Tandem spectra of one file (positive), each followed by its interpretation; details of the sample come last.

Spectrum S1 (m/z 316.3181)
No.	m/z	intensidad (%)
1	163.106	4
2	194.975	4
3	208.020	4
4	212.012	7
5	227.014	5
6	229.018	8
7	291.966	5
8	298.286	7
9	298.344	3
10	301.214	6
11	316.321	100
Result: Not annotated. Elutes at 410 s.

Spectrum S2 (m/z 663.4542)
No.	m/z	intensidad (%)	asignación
1	251.045	8
2	251.071	2
3	307.113	3
4	327.077	32	C18H16O4P+
5	328.086	5
6	383.137	24	C22H24O4P+
7	439.203	31	C26H32O4P+
8	440.207	9
9	495.266	67	C30H40O4P+ loss of C12H24
10	496.271	16
11	497.269	3
12	551.329	30	C34H48O4P+ loss of C8H16
13	552.330	10
14	607.389	37	C38H56O4P+ loss of C4H8
15	608.390	21
16	609.390	6
17	661.432	3
18	663.454	100	precursor
Result: [M+H]+, C42H63O4P, CC(C)(C)c1ccc(OP(=O)(Oc2ccc(C(C)(C)C)cc2C(C)(C)C)Oc2ccc(C(C)(C)C)cc2C(C)(C)C)c(C(C)(C)C)c1, Tris(2,4-di-tert-butylphenyl)phosphate [level 2]. Compound class: Organic phosphoric acids and derivatives. Elutes at 681 s.

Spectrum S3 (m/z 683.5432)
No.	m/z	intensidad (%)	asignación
1	350.258	10
2	350.760	5
3	353.265	100
4	354.268	16
5	355.271	3
6	515.395	5	C29H55O7+ loss of C9H21NaO
7	515.898	3
Result: The ion is C38H76NaO8+. Elutes at 565 s.

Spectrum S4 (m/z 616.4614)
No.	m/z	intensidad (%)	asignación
1	117.090	72	C6H13O2+
2	132.046	26
3	175.131	100	C9H19O3+
4	233.175	36	C12H25O4+
5	251.190	16
6	271.131	17	C17H19O3+
7	291.204	15
8	330.848	23
9	408.301	15
10	410.122	16
11	497.836	18
12	507.508	17
13	524.387	15
14	528.356	15
15	541.380	20
16	599.441	41
17	600.442	28
18	616.464	76	precursor
Result: The ion is C30H66NO11+. This ion alone may not settle the call. Elutes at 352 s.

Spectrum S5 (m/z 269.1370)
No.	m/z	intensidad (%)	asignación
1	107.084	58	C8H11+ loss of C6H10O5
2	108.086	16
3	117.064	10
4	135.080	92	C9H11O+ loss of C5H10O4
5	136.079	15
6	137.022	10	C7H5O3+ loss of C7H16O2
7	163.074	81	C10H11O2+ loss of C4H10O3
8	164.078	31
9	167.106	15	C10H15O2+ loss of C4H6O3
10	177.086	12
11	181.123	100	C11H17O2+ loss of C3H4O3
12	181.193	9
13	182.128	16
14	195.093	12
15	195.113	12
16	196.064	10
17	209.122	20
18	241.141	30	C13H21O4+ loss of CO
Result: The ion is C14H21O5+. Elutes at 343 s.

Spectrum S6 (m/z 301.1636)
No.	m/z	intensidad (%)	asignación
1	91.054	12	C7H7+
2	107.061	10
3	107.084	20	C8H11+ loss of C7H14O6
4	108.090	6
5	135.078	65
6	137.099	9
7	163.075	89	C10H11O2+ loss of C5H14O4
8	164.074	17
9	167.104	19
10	181.122	67	C11H17O2+ loss of C4H8O4
11	182.121	14
12	191.114	8
13	195.101	30	C11H15O3+ loss of C4H10O3
14	209.116	57	C12H17O3+ loss of C3H8O3
15	227.132	12
16	241.143	100	C13H21O4+ loss of C2H4O2
17	242.146	11
18	269.138	45	C14H21O5+ loss of CH4O
Result: Likely formula C15H24O6 ([M+H]+, ion C15H25O6+). Elutes at 349 s.

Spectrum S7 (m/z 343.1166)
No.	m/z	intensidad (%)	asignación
1	253.085	1	C16H13O3+ loss of C3H6O3
2	256.067	1
3	281.078	2	C17H13O4+ loss of C2H6O2
4	282.088	3	C17H14O4+•
5	284.066	1
6	285.074	2	C16H13O5+ loss of C3H6O
7	297.075	5	C17H13O5+ loss of C2H6O
8	298.077	1
9	299.092	5	C17H15O5+ loss of C2H4O
10	300.099	1
11	309.075	2	C18H13O5+ loss of CH6O
12	310.081	3	C18H14O5+•
13	311.086	1
14	313.069	12	C17H13O6+ loss of C2H6
15	314.072	2
16	327.084	5	C18H15O6+ loss of CH4
17	328.092	5	C18H16O6+•
18	343.116	100	precursor
Result: Level 3: C19H18O6 | [M+H]+ | Scutellarein tetramethyl ether or isomer | COc1ccc(-c2cc(=O)c3c(OC)c(OC)c(OC)cc3o2)cc1 Could also be 7,3',4',5'-tetramethoxyflavone (COc1ccc2c(=O)cc(-c3cc(OC)c(OC)c(OC)c3)oc2c1). Belongs to Phenylpropanoids and polyketides > Flavonoids. Elutes at 319 s.

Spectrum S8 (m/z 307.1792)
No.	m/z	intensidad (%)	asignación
1	105.069	3	C8H9+
2	109.103	4
3	136.930	3
4	137.007	3
5	147.053	8
6	151.977	3
7	161.131	49	C12H17+ loss of C8H6N2O
8	162.136	3
9	183.071	3
10	193.137	3
11	205.014	3
12	212.013	4
13	225.990	4
14	241.021	3
15	293.207	3
16	297.078	3
17	302.131	4
18	307.180	100	precursor
Result: The ion is C20H23N2O+. Class: Diazanaphthalenes. Elutes at 495 s.

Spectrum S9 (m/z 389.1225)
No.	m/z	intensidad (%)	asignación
1	165.053	1
2	169.013	1	C7H5O5+
3	197.007	2	C8H5O6+ loss of C12H16O2
4	315.085	1
5	316.058	2
6	326.045	1
7	328.095	1
8	341.063	7	C18H13O7+ loss of C2H8O
9	342.065	2
10	343.042	1
11	343.074	1
12	344.046	1
13	356.087	2
14	359.075	22	C18H15O8+ loss of C2H6
15	360.078	4
16	373.087	2
17	374.100	3	C19H18O8+•
18	389.122	100	precursor
Result: [M+H]+ of C20H20O8. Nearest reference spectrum 5-Demethylnobiletin, COc1ccc(-c2cc(=O)c3c(O)c(OC)c(OC)c(OC)c3o2)cc1OC; the fit is partial, so an isomer is as likely. (Phenylpropanoids and polyketides / Flavonoids). Elutes at 363 s.

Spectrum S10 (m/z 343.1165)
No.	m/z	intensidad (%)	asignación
1	153.016	1
2	281.080	2	C17H13O4+ loss of C2H6O2
3	282.088	3	C17H14O4+•
4	284.071	1
5	285.075	4	C16H13O5+ loss of C3H6O
6	297.074	5	C17H13O5+ loss of C2H6O
7	298.077	1
8	299.090	4	C17H15O5+ loss of C2H4O
9	300.092	1
10	309.073	2	C18H13O5+ loss of CH6O
11	310.081	3	C18H14O5+•
12	311.089	1	C18H15O5+ loss of CH4O
13	313.070	16	C17H13O6+ loss of C2H6
14	314.074	2
15	327.085	4	C18H15O6+ loss of CH4
16	328.092	5	C18H16O6+•
17	329.093	1
18	343.117	100	precursor
Result: Level 2: Scutellarein tetramethyl ether | C19H18O6 | [M+H]+ | O(C)c1c(OC)c(OC)cc2oc(-c3ccc(OC)cc3)cc(=O)c12 No standard was run, so an isomer is possible. Compound class: Flavonoids. Elutes at 318 s.

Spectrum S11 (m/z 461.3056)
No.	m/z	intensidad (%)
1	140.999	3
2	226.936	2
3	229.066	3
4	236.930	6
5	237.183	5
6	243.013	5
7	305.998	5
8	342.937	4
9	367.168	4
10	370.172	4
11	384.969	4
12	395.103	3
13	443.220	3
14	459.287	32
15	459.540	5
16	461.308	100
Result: No annotation. Elutes at 307 s.

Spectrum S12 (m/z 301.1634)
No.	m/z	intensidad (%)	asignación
1	79.054	11	C6H7+
2	107.084	69
3	117.068	22
4	135.079	100	C9H11O+ loss of C6H14O5
5	136.081	7
6	163.075	88	C10H11O2+ loss of C5H14O4
7	164.073	7
8	167.105	17
9	181.122	79	C11H17O2+ loss of C4H8O4
10	182.126	14
11	191.101	8
12	195.099	19
13	209.118	40	C12H17O3+ loss of C3H8O3
14	210.116	10
15	237.111	16	C13H17O4+ loss of C2H8O2
16	241.142	86	C13H21O4+ loss of C2H4O2
17	269.144	23
18	291.153	9
Result: Likely formula C15H24O6 ([M+H]+, ion C15H25O6+). Elutes at 343 s.

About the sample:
Source: Citrus sinensis
Instrument: maXis 4G
This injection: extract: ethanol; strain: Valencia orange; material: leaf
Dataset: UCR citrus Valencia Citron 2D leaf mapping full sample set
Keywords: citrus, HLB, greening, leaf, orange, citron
